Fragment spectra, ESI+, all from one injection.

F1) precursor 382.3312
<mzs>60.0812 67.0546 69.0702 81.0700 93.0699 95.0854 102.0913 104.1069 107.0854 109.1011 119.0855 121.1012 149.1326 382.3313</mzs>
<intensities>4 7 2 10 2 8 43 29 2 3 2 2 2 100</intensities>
<label>"C3H10N+" "C5H7+" "C5H9+" "C6H9+" "C7H9+" "C7H11+" "C5H12NO+" "C5H14NO+" "C8H11+" "C8H13+" "C9H11+" "C9H13+" "C11H17+" "C23H44NO3+ (precursor)"</label>
-> The ion is C23H44NO3+. tR 5.6 min.

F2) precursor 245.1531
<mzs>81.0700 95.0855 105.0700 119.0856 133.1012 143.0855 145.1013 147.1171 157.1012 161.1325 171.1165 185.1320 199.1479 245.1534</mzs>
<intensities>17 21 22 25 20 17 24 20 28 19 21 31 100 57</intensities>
<label>"C6H9+" "C7H11+" "C8H9+" "C9H11+" "C10H13+" "C11H11+" "C11H13+" "C11H15+" "C12H13+" "C12H17+" "C13H15+" "C14H17+" "C15H19+" "C16H21O2+ (precursor)"</label>
-> The ion is C16H21O2+. tR 5.5 min.

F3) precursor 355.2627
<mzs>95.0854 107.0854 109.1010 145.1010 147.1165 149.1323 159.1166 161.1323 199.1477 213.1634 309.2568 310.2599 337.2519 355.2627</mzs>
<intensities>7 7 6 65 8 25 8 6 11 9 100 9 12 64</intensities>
<label>"C7H11+" "C8H11+" "C8H13+" "C11H13+" "C11H15+" "C11H17+" "C12H15+" "C12H17+" "C15H19+" "C16H21+" "C23H33+" "" "C24H33O+" "C24H35O2+ (precursor)"</label>
-> The ion is C24H35O2+. Class: Steroids and steroid derivatives. tR 5.4 min.

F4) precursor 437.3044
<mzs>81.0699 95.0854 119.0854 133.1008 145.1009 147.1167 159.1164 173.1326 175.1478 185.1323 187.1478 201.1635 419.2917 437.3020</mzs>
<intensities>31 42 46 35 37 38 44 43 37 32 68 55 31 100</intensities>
<label>"C6H9+" "C7H11+" "C9H11+" "C10H13+" "C11H13+" "C11H15+" "C12H15+" "C13H17+" "C13H19+" "C14H17+" "C14H19+" "C15H21+" "" "C29H41O3+ (precursor)"</label>
-> The ion is C29H41O3+. tR 5.4 min.

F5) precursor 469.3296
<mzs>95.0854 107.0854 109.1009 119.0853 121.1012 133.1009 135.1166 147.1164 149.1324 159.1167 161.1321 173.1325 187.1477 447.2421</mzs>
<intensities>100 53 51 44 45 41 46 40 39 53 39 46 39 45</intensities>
<label>"C7H11+" "C8H11+" "C8H13+" "C9H11+" "C9H13+" "C10H13+" "C10H15+" "C11H15+" "C11H17+" "C12H15+" "C12H17+" "C13H17+" "C14H19+" ""</label>
-> The ion is C30H45O4+. tR 5.4 min.

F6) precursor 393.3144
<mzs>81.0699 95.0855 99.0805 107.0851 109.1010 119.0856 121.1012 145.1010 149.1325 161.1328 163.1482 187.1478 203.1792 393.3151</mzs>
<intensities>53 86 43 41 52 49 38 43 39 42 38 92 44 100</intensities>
<label>"C6H9+" "C7H11+" "C6H11O+" "C8H11+" "C8H13+" "C9H11+" "C9H13+" "C11H13+" "C11H17+" "C12H17+" "C12H19+" "C14H19+" "C15H23+" "C28H41O+ (precursor)"</label>
-> The ion is C28H41O+. tR 5.6 min.

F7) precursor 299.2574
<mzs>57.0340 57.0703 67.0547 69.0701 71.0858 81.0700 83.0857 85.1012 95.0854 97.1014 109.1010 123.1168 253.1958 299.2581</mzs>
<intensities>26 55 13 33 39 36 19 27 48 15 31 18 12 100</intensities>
<label>"C3H5O+" "C4H9+" "C5H7+" "C5H9+" "C5H11+" "C6H9+" "C6H11+" "C6H13+" "C7H11+" "C7H13+" "C8H13+" "C9H15+" "" "C18H35O3+ (precursor)"</label>
-> The ion is C18H35O3+. Class: Glycerolipids. tR 5.5 min.

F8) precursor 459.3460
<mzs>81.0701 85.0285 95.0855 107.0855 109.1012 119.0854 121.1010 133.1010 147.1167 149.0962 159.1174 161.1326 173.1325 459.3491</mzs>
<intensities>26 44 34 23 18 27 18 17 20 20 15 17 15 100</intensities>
<label>"C6H9+" "C4H5O2+" "C7H11+" "C8H11+" "C8H13+" "C9H11+" "C9H13+" "C10H13+" "C11H15+" "C10H13O+" "C12H15+" "C12H17+" "C13H17+" "C29H47O4+ (precursor)"</label>
-> The ion is C29H47O4+. tR 5.5 min.

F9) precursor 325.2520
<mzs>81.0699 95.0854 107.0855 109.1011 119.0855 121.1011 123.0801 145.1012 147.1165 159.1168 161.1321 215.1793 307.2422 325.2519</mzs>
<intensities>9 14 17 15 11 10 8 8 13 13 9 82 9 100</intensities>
<label>"C6H9+" "C7H11+" "C8H11+" "C8H13+" "C9H11+" "C9H13+" "C8H11O+" "C11H13+" "C11H15+" "C12H15+" "C12H17+" "C16H23+" "C23H31+" "C23H33O+ (precursor)"</label>
-> The ion is C23H33O+. tR 5.4 min.

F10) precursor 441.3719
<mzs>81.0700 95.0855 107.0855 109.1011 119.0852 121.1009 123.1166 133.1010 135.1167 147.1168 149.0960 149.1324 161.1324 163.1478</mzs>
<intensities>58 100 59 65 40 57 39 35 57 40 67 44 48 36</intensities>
<label>"C6H9+" "C7H11+" "C8H11+" "C8H13+" "C9H11+" "C9H13+" "C9H15+" "C10H13+" "C10H15+" "C11H15+" "C10H13O+" "C11H17+" "C12H17+" "C12H19+"</label>
-> The ion is C30H49O2+. tR 5.5 min.

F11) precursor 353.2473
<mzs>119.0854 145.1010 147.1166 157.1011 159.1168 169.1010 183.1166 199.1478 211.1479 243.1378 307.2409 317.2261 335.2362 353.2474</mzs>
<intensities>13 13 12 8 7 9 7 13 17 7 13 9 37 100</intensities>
<label>"C9H11+" "C11H13+" "C11H15+" "C12H13+" "C12H15+" "C13H13+" "C14H15+" "C15H19+" "C16H19+" "C16H19O2+" "C23H31+" "C24H29+" "C24H31O+" "C24H33O2+ (precursor)"</label>
-> The ion is C24H33O2+. tR 5.5 min.

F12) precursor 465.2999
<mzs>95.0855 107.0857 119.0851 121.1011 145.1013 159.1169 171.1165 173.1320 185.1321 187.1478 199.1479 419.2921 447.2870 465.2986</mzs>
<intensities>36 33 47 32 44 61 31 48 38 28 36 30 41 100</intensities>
<label>"C7H11+" "C8H11+" "C9H11+" "C9H13+" "C11H13+" "C12H15+" "C13H15+" "C13H17+" "C14H17+" "C14H19+" "C15H19+" "" "" "C30H41O4+ (precursor)"</label>
-> The ion is C30H41O4+. tR 5.4 min.

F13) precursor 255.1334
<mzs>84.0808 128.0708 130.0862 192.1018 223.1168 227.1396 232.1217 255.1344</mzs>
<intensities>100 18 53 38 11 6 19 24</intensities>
<label>"C5H10N+" "C6H10NO2+" "C6H12NO2+" "C11H14NO2+" "" "C11H19N2O3+" "" "C12H19N2O4+ (precursor)"</label>
-> The ion is C12H19N2O4+. Class: Carboxylic acids and derivatives. tR 5.5 min.
Possible structures for C12H18N2O4 [M+H]+ (probability): Furosine, NC(CCCCNCC(=O)c1ccco1)C(=O)O (0.34) | Pyridosine, Cc1cc(=O)c(O)cn1CCCCC(N)C(=O)O (0.13) | not listed (0.53)

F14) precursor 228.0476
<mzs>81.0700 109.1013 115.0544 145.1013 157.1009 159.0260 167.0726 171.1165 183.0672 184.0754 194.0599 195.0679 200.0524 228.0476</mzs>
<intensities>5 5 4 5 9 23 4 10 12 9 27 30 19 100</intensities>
<label>"" "" "C9H7+" "" "" "C10H7S+" "C12H9N+•" "" "C12H9NO+•" "C12H10NO+" "C13H8NO+" "C13H9NO+•" "C12H10NS+" "C13H10NOS+ (precursor)"</label>
-> Formula C13H9NOS ([M+H]+), rings plus double bonds: 10. No structure assigned. tR 5.6 min.

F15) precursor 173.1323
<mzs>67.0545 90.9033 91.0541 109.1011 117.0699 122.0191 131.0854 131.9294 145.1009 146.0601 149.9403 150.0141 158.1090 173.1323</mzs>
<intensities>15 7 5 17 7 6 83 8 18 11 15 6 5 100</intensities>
<label>"C5H7+" "" "C7H7+" "C8H13+" "C9H9+" "" "C10H11+" "" "C11H13+" "" "" "" "" "C13H17+ (precursor)"</label>
-> The ion is C13H17+. tR 5.6 min.
Possible structures (probability): 1,1,6-Trimethyl-1,2-dihydronaphthalene, Cc1ccc2c(c1)C=CCC2(C)C as [M+H]+ (0.19) | 4,6,7-trimethyl-1,2,3,4-tetrahydronaphthalen-1-ol, Cc1cc2c(cc1C)C(O)CCC2C as [M+H-H2O]+ (0.09) | 2,2,4,7-tetramethyl-1,3-dihydroinden-1-ol, Cc1ccc(C)c2c1CC(C)(C)C2O as [M+H-H2O]+ (0.05) | not listed (0.67)

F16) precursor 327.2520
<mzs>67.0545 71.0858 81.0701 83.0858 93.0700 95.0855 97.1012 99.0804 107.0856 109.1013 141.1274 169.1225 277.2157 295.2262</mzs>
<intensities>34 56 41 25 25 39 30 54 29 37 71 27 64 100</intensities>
<label>"C5H7+" "C5H11+" "C6H9+" "C6H11+" "C7H9+" "C7H11+" "C7H13+" "C6H11O+" "C8H11+" "C8H13+" "C9H17O+" "C10H17O2+" "C18H29O2+" "C18H31O3+"</label>
-> Likely formula C19H34O4 ([M+H]+, ion C19H35O4+). Class: Fatty Acyls. tR 5.6 min.
Possible structures for C19H34O4 [M+H]+ (probability): CCCCCC(=O)CCCC(=O)CCCCCCCC(=O)OC (in silico) (0.12) | not listed (0.88)

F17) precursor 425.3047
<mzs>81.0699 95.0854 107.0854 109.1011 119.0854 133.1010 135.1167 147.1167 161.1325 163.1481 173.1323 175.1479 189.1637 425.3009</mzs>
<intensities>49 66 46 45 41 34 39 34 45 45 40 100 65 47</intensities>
<label>"C6H9+" "C7H11+" "C8H11+" "C8H13+" "C9H11+" "C10H13+" "C10H15+" "C11H15+" "C12H17+" "C12H19+" "C13H17+" "C13H19+" "C14H21+" "C28H41O3+ (precursor)"</label>
-> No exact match. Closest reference: 3-Hydroxy-11-ursen-28,13-olide, CC1CCC23CCC4(C)C5(C)CCC6C(C)(C)C(O)CCC6(C)C5C=CC4(OC2=O)C3C1C ([M+H]+ 455.3520), shifted by -30.0470 (-C2H6). Likely C28H40O3, observed as [M+H]+. Treat the relationship as a lead only. tR 5.4 min.

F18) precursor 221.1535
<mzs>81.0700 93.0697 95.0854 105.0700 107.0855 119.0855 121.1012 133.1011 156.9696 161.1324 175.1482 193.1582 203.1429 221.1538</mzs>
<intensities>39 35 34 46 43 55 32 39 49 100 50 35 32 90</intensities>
<label>"C6H9+" "C7H9+" "C7H11+" "C8H9+" "C8H11+" "C9H11+" "C9H13+" "C10H13+" "" "C12H17+" "C13H19+" "C13H21O+" "C14H19O+" "C14H21O2+ (precursor)"</label>
-> The ion is C14H21O2+. tR 5.6 min.

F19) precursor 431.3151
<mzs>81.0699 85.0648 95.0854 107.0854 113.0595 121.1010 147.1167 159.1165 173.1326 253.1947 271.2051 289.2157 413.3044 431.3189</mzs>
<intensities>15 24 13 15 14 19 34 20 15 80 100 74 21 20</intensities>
<label>"C6H9+" "C5H9O+" "C7H11+" "C8H11+" "C6H9O2+" "C9H13+" "C11H15+" "C12H15+" "C13H17+" "C19H25+" "C19H27O+" "C19H29O2+" "C27H41O3+" "C27H43O4+ (precursor)"</label>
-> The ion is C27H43O4+. tR 5.5 min.

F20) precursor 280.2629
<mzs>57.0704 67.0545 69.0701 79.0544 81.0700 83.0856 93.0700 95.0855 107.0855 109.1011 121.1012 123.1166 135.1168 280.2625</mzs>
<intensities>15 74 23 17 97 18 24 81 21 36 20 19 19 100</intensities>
<label>"C4H9+" "C5H7+" "C5H9+" "C6H7+" "C6H9+" "C6H11+" "C7H9+" "C7H11+" "C8H11+" "C8H13+" "C9H13+" "C9H15+" "C10H15+" "C18H34NO+ (precursor)"</label>
-> The ion is C18H34NO+. tR 5.6 min.

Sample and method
Species: Mus musculus
Mass spectrometer: Q Exactive
Preparation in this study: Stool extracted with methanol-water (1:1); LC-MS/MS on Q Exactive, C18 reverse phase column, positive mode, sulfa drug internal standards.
Material: stool
Extract: methanol-water (1:1)
Time: post stress
Treatment: MV
Latitude and longitude as deposited: 42.06 N, 87.67 W
Sleep: ad libitum
Method: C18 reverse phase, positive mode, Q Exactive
Strain: C57BL/6N
Project: ONR Primary - Stool
